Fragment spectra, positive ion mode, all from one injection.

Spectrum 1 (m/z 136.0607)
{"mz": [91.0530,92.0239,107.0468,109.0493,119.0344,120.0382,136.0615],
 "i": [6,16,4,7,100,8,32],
 "ion": ["","C4H2N3+ loss of CH4N2","","C4H5N4+ loss of HCN","C5H3N4+ loss of NH3","","precursor"]}
Annotation: Composition C5H6N5+; not identified further. It comes off at 36 s.

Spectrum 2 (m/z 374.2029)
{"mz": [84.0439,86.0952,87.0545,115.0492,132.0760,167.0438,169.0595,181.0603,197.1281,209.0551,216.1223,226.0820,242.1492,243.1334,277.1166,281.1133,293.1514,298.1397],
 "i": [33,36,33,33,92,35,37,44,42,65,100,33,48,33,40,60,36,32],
 "ion": ["C4H6NO+","C5H12N+","C3H7N2O+","C4H7N2O2+","C4H10N3O2+","C7H7N2O3+","C7H9N2O3+","C8H9N2O3+","C10H17N2O2+","","C10H18NO4+","","C11H20N3O3+","C11H19N2O4+","C14H17N2O4+ loss of CH11N3O2","C13H17N2O5+ loss of C2H11N3O","",""]}
Annotation: Likely formula C15H27N5O6 ([M+H]+, ion C15H28N5O6+). Class: Polypeptides. It comes off at 37 s.
Ranked candidates for C15H27N5O6 [M+H]+: 30% Asn-Gln-Leu, CC(C)CC(NC(=O)C(CCC(N)=O)NC(=O)C(N)CC(N)=O)C(=O)O; 10% Asn-Gln-Ile, CCC(C)C(NC(=O)C(CCC(N)=O)NC(=O)C(N)CC(N)=O)C(=O)O; 60% none of these

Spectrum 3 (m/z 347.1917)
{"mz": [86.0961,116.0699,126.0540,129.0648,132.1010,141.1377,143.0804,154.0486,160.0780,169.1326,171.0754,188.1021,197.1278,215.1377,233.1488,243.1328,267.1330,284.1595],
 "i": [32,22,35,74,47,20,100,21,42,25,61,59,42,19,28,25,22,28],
 "ion": ["C5H12N+","C5H10NO2+","C6H8NO2+","C5H9N2O2+","C6H14NO2+","C8H17N2+","C6H11N2O2+","C7H8NO3+","","C9H17N2O+","C7H11N2O3+","C7H14N3O3+","C10H17N2O2+","C10H19N2O3+","C10H21N2O4+","C11H19N2O4+","C13H19N2O4+ loss of CH8N2O2","C13H22N3O4+ loss of CH5NO2"]}
Annotation: Likely formula C14H26N4O6 ([M+H]+, ion C14H27N4O6+). Class: Polypeptides. It comes off at 39 s.
Ranked candidates for C14H26N4O6 [M+H]+: 17% Asn-Thr-Leu, CC(C)CC(NC(=O)C(NC(=O)C(N)CC(N)=O)C(C)O)C(=O)O; 5% Asn-Thr-Ile, CCC(C)C(NC(=O)C(NC(=O)C(N)CC(N)=O)C(C)O)C(=O)O; 78% none of these

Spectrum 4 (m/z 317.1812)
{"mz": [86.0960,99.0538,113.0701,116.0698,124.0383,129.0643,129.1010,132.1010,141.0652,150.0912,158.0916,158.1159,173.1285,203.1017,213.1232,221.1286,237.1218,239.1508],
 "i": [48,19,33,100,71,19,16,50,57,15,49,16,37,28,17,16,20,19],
 "ion": ["C5H12N+","C4H7N2O+","C5H9N2O+","C5H10NO2+","C6H6NO2+","C5H9N2O2+","C6H13N2O+","C6H14NO2+","C6H9N2O2+","C9H12NO+","C6H12N3O2+","C8H16NO2+","C8H17N2O2+","C8H15N2O4+","C10H17N2O3+","C12H17N2O2+ loss of CH8N2O3","C12H17N2O3+ loss of CH8N2O2",""]}
Annotation: Likely formula C13H24N4O5 ([M+H]+, ion C13H25N4O5+). It comes off at 43 s.

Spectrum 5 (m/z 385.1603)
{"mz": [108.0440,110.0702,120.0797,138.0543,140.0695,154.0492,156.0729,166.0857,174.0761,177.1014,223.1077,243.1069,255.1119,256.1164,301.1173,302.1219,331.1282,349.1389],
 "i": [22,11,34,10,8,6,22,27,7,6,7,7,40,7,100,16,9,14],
 "ion": ["C6H6NO+","","C8H10N+","C7H8NO2+","C7H10NO2+","C7H8NO3+","","C9H12NO2+","C7H12NO4+","C10H13N2O+","C11H15N2O3+","C8H19O8+","C15H15N2O2+","","C16H17N2O4+ loss of CH8O4","","C17H19N2O5+ loss of 3 H2O","C17H21N2O6+ loss of 2 H2O"]}
Annotation: Likely formula C17H24N2O8 ([M+H]+, ion C17H25N2O8+). Class: Carboxylic acids and derivatives. It comes off at 47 s.
Ranked candidates for C17H24N2O8 [M+H]+: 12% O=C(CNCC(=O)C(O)C(O)C(O)CO)NC(Cc1ccccc1)C(=O)O (in silico); 5% O=C(CNC1C(O)OC(CO)C(O)C1O)NC(Cc1ccccc1)C(=O)O (in silico); 83% none of these

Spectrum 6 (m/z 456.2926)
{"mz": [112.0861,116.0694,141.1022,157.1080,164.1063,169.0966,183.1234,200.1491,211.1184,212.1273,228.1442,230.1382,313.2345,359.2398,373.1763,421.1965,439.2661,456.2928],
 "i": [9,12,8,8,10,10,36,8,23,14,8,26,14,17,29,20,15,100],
 "ion": ["C5H10N3+","C5H10NO2+","C7H13N2O+","C6H13N4O+","C10H14NO+","C8H13N2O2+","C8H15N4O+","C8H18N5O+","C9H15N4O2+","C11H18NO3+","C9H18N5O2+","","","","","","C20H35N6O5+ loss of NH3","precursor"]}
Annotation: Likely formula C20H37N7O5 ([M+H]+, ion C20H38N7O5+). Class: Polypeptides. It comes off at 49 s.
Ranked candidates for C20H37N7O5 [M+H]+: 8% CCC(C)C(NC(=O)C(C)NC(=O)C(N)CCCNC(=N)N)C(=O)N1CCCC1C(=O)O (in silico); 3% CC(C)CC(NC(=O)C(C)NC(=O)C(N)CCCNC(=N)N)C(=O)N1CCCC1C(=O)O (in silico); 89% none of these

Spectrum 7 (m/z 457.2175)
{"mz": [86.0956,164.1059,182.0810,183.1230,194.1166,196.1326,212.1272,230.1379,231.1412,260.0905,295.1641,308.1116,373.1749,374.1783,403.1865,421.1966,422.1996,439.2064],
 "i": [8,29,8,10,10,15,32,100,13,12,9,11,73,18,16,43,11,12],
 "ion": ["C5H12N+","C10H14NO+","C9H12NO3+","","C11H16NO2+","C11H18NO2+","C11H18NO3+","C11H20NO4+","","","C15H23N2O4+","C15H18NO6+","C20H25N2O5+ loss of CH8O4","","C21H27N2O6+ loss of 3 H2O","C21H29N2O7+ loss of 2 H2O","","C21H31N2O8+ loss of H2O"]}
Annotation: Likely formula C21H32N2O9 ([M+H]+, ion C21H33N2O9+). Class: Carboxylic acids and derivatives. It comes off at 51 s.

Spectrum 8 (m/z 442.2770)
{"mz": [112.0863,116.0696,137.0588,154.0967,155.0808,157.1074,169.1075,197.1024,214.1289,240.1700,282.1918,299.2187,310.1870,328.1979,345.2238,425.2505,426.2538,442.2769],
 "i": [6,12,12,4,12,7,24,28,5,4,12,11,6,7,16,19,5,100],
 "ion": ["C5H10N3+","C5H10NO2+","C8H9O2+","C7H12N3O+","C7H11N2O2+","C6H13N4O+","C7H13N4O+","C8H13N4O2+","C8H16N5O2+","C12H22N3O2+","","","","","C14H29N6O4+ loss of C5H7NO","C19H33N6O5+ loss of NH3","","precursor"]}
Annotation: Likely formula C19H35N7O5 ([M+H]+, ion C19H36N7O5+). Class: Polypeptides. It comes off at 52 s.
Ranked candidates for C19H35N7O5 [M+H]+: 6% CCC(C)C(NC(=O)CNC(=O)C(N)CCCNC(=N)N)C(=O)N1CCCC1C(=O)O (in silico); 4% CC(C)CC(NC(=O)CNC(=O)C(N)CCCNC(=N)N)C(=O)N1CCCC1C(=O)O (in silico); 90% none of these

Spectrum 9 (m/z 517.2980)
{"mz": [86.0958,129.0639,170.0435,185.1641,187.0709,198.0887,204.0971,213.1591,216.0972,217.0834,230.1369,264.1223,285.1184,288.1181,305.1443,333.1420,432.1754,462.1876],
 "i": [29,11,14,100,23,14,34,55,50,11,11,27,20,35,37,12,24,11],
 "ion": ["C5H12N+","","C7H8NO4+","C10H21N2O+","","","C7H14N3O4+","C11H21N2O2+","C8H14N3O4+","","","","C11H17N4O5+","C11H18N3O6+","C11H21N4O6+","","",""]}
Annotation: Likely formula C22H40N6O8 ([M+H]+, ion C22H41N6O8+). Class: Carboxylic acids and derivatives. It comes off at 52 s.

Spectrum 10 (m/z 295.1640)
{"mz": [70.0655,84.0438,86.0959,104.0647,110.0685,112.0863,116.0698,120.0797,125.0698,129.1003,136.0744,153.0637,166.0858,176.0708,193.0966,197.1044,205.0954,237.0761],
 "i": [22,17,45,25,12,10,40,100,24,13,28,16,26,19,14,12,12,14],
 "ion": ["C4H8N+","C4H6NO+","C5H12N+","","","","C5H10NO2+","C8H10N+","C6H9N2O+","C6H13N2O+","C8H10NO+","C7H9N2O2+","C9H12NO2+","","C10H13N2O2+","C13H13N2+ loss of C2H10O4","C11H13N2O2+ loss of C4H10O2",""]}
Annotation: Likely formula C15H22N2O4 ([M+H]+, ion C15H23N2O4+). It comes off at 55 s.

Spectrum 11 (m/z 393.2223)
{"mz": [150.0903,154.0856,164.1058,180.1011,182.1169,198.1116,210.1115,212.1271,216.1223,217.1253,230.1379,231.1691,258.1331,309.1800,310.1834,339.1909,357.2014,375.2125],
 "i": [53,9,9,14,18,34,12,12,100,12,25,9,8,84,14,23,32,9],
 "ion": ["C9H12NO+","C8H12NO2+","C10H14NO+","C10H14NO2+","C10H16NO2+","C10H16NO3+","C11H16NO3+","C11H18NO3+","C10H18NO4+","","C11H20NO4+","C11H23N2O3+","C12H20NO5+","C16H25N2O4+ loss of CH8O4","","C17H27N2O5+ loss of 3 H2O","C17H29N2O6+ loss of 2 H2O","C17H31N2O7+ loss of H2O"]}
Annotation: Likely formula C17H32N2O8 ([M+H]+, ion C17H33N2O8+). Class: Carboxylic acids and derivatives. It comes off at 62 s.

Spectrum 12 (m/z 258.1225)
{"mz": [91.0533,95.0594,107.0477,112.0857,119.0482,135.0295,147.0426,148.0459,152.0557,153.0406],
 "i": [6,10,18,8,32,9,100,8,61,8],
 "ion": ["C7H7+","C5H7N2+","C7H7O+","C5H10N3+","C8H7O+","","C9H7O2+","","",""]}
Annotation: Likely formula C14H15N3O2 ([M+H]+, ion C14H16N3O2+). Class: Cinnamic acids and derivatives. It comes off at 70 s.

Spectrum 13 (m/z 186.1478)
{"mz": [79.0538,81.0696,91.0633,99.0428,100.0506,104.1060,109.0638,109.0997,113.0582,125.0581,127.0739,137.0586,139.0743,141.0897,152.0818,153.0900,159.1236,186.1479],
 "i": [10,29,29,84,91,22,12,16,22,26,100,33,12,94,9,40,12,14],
 "ion": ["C6H7+","C6H9+","","C5H7O2+ loss of C5H13N","","","C7H9O+ loss of C3H11NO","C8H13+ loss of C2H7NO2","C6H9O2+ loss of C4H11N","","C7H11O2+ loss of C3H9N","","","C8H13O2+ loss of C2H7N","","","","precursor"]}
Annotation: Composition C10H20NO2+; not identified further. It comes off at 70 s.

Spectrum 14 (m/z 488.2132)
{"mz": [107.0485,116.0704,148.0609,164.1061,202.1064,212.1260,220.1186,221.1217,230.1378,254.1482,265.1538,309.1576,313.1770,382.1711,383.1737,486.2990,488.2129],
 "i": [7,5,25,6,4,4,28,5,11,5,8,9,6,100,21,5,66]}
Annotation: Unassigned. It comes off at 71 s.

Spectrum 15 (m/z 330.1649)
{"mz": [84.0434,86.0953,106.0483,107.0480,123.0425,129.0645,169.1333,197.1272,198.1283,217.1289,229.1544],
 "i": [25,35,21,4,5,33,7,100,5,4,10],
 "ion": ["C4H6NO+","C5H12N+","C3H8NO3+","C7H7O+","C7H7O2+","C5H9N2O2+","C9H17N2O+","C10H17N2O2+","","","C11H21N2O3+"]}
Annotation: Composition C14H24N3O6+; not identified further. It comes off at 77 s.
Ranked candidates: 9% Glu-Ile-Ser, CCC(C)C(NC(=O)C(N)CCC(=O)O)C(=O)NC(CO)C(=O)O as [M+H-H2O]+; 6% CCC(C)C(NC(=O)C1CCC(=O)N1)C(=O)NC(CO)C(=O)O as [M+H]+ (in silico); 85% none of these

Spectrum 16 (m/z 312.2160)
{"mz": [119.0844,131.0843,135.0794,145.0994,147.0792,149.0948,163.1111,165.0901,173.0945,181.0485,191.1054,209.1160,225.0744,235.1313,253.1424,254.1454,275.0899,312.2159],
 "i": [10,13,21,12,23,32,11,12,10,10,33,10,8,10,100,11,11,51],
 "ion": ["C9H11+","C10H11+","C9H11O+","C11H13+","C10H11O+","C10H13O+","C11H15O+","C10H13O2+","","","","C12H17O3+","","C14H19O3+ loss of C3H11NO","C14H21O4+ loss of C3H9N","","","precursor"]}
Annotation: Likely formula C17H30NO4 ([M]+, ion C17H30NO4+). It comes off at 81 s.
Ranked candidates for C17H30NO4 [M]+: 11% C[N+](C)(C)CCOC(=O)CC1CCC(=O)C1CC=CCCO (in silico); 89% none of these

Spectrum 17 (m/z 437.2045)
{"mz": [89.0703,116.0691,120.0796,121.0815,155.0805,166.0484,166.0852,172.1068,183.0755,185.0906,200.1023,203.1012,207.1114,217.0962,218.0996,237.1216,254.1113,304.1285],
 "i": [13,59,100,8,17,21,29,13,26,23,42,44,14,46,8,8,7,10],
 "ion": ["C3H9N2O+","C5H10NO2+","C8H10N+","","C7H11N2O2+","C8H8NO3+","C9H12NO2+","C7H14N3O2+","C8H11N2O3+","C8H13N2O3+","C8H14N3O3+","C8H15N2O4+","C11H15N2O2+","C12H13N2O2+","","C12H17N2O3+","C11H16N3O4+",""]}
Annotation: Likely formula C20H28N4O7 ([M+H]+, ion C20H29N4O7+). Class: Polypeptides. It comes off at 82 s.
Ranked candidates for C20H28N4O7 [M+H]+: 16% NC(Cc1ccccc1)C(=O)NC(CO)C(=O)NC(CO)C(=O)N1CCCC1C(=O)O (in silico); 84% none of these

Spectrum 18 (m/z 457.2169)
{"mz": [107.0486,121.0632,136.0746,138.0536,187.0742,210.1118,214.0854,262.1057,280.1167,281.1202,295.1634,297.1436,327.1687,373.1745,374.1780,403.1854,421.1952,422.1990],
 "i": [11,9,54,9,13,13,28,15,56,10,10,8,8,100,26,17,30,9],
 "ion": ["C7H7O+","C8H9O+","C8H10NO+","C7H8NO2+","C12H11O2+","C11H16NO3+","C13H12NO2+","C14H16NO4+","C14H18NO5+","","C15H23N2O4+","C14H21N2O5+","C19H23N2O3+","C20H25N2O5+ loss of CH8O4","","C21H27N2O6+ loss of 3 H2O","C21H29N2O7+ loss of 2 H2O",""]}
Annotation: Likely formula C21H32N2O9 ([M+H]+, ion C21H33N2O9+). Class: Carboxylic acids and derivatives. It comes off at 85 s.

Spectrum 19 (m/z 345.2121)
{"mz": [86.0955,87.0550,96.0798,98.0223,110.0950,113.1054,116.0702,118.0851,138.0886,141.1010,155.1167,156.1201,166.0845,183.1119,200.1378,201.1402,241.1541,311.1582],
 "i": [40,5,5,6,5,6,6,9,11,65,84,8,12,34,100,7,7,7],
 "ion": ["C5H12N+","C3H7N2O+","C6H10N+","C4H4NO2+","C7H12N+","C6H13N2+","C5H10NO2+","C5H12NO2+","","C7H13N2O+","C8H15N2O+","","C9H12NO2+","C9H15N2O2+","C9H18N3O2+","","C12H21N2O3+",""]}
Annotation: Likely formula C15H28N4O5 ([M+H]+, ion C15H29N4O5+). It comes off at 88 s.
Ranked candidates for C15H28N4O5 [M+H]+: 15% Asn-Leu-Val, CC(C)CC(NC(=O)C(N)CC(N)=O)C(=O)NC(C(=O)O)C(C)C; 11% Asn-Ile-Val, CCC(C)C(NC(=O)C(N)CC(N)=O)C(=O)NC(C(=O)O)C(C)C; 74% none of these

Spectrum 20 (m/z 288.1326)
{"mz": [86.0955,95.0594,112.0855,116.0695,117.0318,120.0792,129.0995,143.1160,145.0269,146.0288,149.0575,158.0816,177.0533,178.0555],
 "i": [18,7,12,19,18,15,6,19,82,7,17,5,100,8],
 "ion": ["C5H12N+","C5H7N2+","C5H10N3+","C5H10NO2+","C8H5O+","C8H10N+","","","C9H5O2+","","","","C10H9O3+",""]}
Annotation: Composition C15H18N3O3+; not identified further. It comes off at 96 s.

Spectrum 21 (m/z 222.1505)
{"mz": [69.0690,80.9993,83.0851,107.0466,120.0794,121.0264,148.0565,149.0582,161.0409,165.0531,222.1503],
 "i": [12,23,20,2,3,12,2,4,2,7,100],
 "ion": ["C5H9+","CH5O2S+","C6H11+","","","","","","","","precursor"]}
Annotation: Composition C10H24NO2S+; not identified further. Class: Sulfonyls. It comes off at 97 s.

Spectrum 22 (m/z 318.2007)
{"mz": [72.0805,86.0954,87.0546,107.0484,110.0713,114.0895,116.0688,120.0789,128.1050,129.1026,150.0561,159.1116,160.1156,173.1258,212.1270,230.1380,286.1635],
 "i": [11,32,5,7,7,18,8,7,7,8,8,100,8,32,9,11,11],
 "ion": ["C4H10N+","C5H12N+","C3H7N2O+","C7H7O+","C5H8N3+","C6H12NO+","C5H10NO2+","C8H10N+","C7H14NO+","","","C7H15N2O2+","","","C11H18NO3+","C11H20NO4+ loss of C3H8N2O",""]}
Annotation: Likely formula C14H27N3O5 ([M+H]+, ion C14H28N3O5+). Class: Carboxylic acids and derivatives. It comes off at 100 s.
Ranked candidates for C14H27N3O5 [M+H]+: 13% Ser-Val-Leu, CC(C)CC(NC(=O)C(NC(=O)C(N)CO)C(C)C)C(=O)O; 7% Ser-Val-Ile, CCC(C)C(NC(=O)C(NC(=O)C(N)CO)C(C)C)C(=O)O; 80% none of these

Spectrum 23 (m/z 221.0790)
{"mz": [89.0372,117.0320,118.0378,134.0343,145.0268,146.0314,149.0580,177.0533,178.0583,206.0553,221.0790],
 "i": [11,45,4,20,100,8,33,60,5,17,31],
 "ion": ["C7H5+","C8H5O+","","","C9H5O2+ loss of C3H8O2","","C9H9O2+ loss of C3H4O2","C10H9O3+ loss of C2H4O","","","precursor"]}
Annotation: Composition C12H13O4+; not identified further. Class: Cinnamic acids and derivatives. It comes off at 105 s.

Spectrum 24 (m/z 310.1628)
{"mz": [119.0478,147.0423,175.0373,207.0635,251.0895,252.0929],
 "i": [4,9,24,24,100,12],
 "ion": ["C8H7O+","C9H7O2+ coumaroyl acylium","","C11H11O4+ (piece *C(=O)C=Cc1cc(OC)c(O)c(OC)c1)","C13H15O5+ (piece *CCOC(=O)C=Cc1cc(OC)c(O)c(OC)c1)",""]}
Annotation: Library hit: Sinapine; C16H24NO5; [M]+; C[N+](C)(C)CCOC(=O)C=Cc1cc(OC)c(O)c(OC)c1. Belongs to Phenylpropanoids and polyketides > Cinnamic acids and derivatives. It comes off at 109 s.

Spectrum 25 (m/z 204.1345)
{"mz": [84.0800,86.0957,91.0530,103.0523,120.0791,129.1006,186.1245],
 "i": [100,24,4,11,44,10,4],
 "ion": ["C5H10N+","C5H12N+","C7H7+","","","C6H13N2O+ loss of C2H5NO2",""]}
Annotation: Likely formula C8H17N3O3 ([M+H]+, ion C8H18N3O3+). It comes off at 112 s.
Ranked candidates for C8H17N3O3 [M+H]+: 30% GK dipeptide, NCCCCC(NC(=O)CN)C(=O)O; 4% lysylglycine, NCCCCC(N)C(=O)NCC(=O)O; 66% none of these

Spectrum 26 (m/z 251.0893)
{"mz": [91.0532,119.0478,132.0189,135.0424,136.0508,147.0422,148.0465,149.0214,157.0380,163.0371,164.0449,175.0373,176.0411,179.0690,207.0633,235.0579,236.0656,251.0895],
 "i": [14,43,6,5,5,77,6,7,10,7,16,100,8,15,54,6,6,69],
 "ion": ["C7H7+","C8H7O+","","C8H7O2+","","C9H7O2+","","C8H5O3+","","C9H7O3+ loss of C4H8O2","","C10H7O3+ loss of C3H8O2","","C10H11O3+ loss of C3H4O2","C11H11O4+ loss of C2H4O","C12H11O5+ loss of CH4","","precursor"]}
Annotation: Composition C13H15O5+; not identified further. Class: Cinnamic acids and derivatives. It comes off at 113 s.

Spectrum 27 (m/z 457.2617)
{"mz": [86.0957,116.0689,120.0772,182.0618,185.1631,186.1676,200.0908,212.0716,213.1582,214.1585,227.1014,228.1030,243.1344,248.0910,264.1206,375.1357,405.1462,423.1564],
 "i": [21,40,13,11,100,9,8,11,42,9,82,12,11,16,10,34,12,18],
 "ion": ["C5H12N+","C5H10NO2+","","","C10H21N2O+","","C9H14NO4+","","C11H21N2O2+","C15H20N+","C10H15N2O4+","","","C13H14NO4+","C14H18NO4+","","",""]}
Annotation: Likely formula C21H36N4O7 ([M+H]+, ion C21H37N4O7+). It comes off at 131 s.
Ranked candidates for C21H36N4O7 [M+H]+: 8% CC(C)CC(NC(=O)C(N)C(C)C)C(=O)NC(CCC(=O)O)C(=O)N1CCCC1C(=O)O (in silico); 5% CCC(C)C(NC(=O)C(N)C(C)C)C(=O)NC(CCC(=O)O)C(=O)N1CCCC1C(=O)O (in silico); 87% none of these

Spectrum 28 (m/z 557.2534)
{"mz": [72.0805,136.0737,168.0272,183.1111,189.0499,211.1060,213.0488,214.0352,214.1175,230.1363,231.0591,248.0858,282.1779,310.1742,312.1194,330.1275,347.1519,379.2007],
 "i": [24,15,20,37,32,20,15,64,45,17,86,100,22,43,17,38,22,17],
 "ion": ["C4H10N+","","C7H6NO4+","C9H15N2O2+","","C10H15N2O3+","","","C9H16N3O3+","C11H20NO4+","","C8H14N3O6+","","C15H24N3O4+","","C13H20N3O7+","",""]}
Annotation: Likely formula C23H36N6O10 ([M+H]+, ion C23H37N6O10+). It comes off at 140 s.

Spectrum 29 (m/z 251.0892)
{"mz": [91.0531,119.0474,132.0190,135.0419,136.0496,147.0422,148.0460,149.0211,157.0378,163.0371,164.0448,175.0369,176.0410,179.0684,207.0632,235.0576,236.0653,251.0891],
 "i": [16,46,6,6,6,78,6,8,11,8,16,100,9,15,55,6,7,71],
 "ion": ["","C8H7O+","","C8H7O2+","","C9H7O2+","","C8H5O3+","","","","C10H7O3+ loss of C3H8O2","","C10H11O3+ loss of C3H4O2","C11H11O4+ loss of C2H4O","","","precursor"]}
Annotation: Level 3: related to the [M+H]+ ion of Sinapic acid, COc1cc(C=CC(=O)O)cc(OC)c1O, with +C2H2 (+26.0157 Da). (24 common, 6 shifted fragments) Formula C13H14O5, [M+H]+. Probably C2H2 more (two carbons and a double bond); the site is not known. The link is tentative. It comes off at 145 s.

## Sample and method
Source given for the study: food metagenome
Instrument: maXis
Extract: ethanol
Material: food and beverage
Method: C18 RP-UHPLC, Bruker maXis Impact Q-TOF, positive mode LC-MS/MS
Title: Global Foodomics dataset 3500
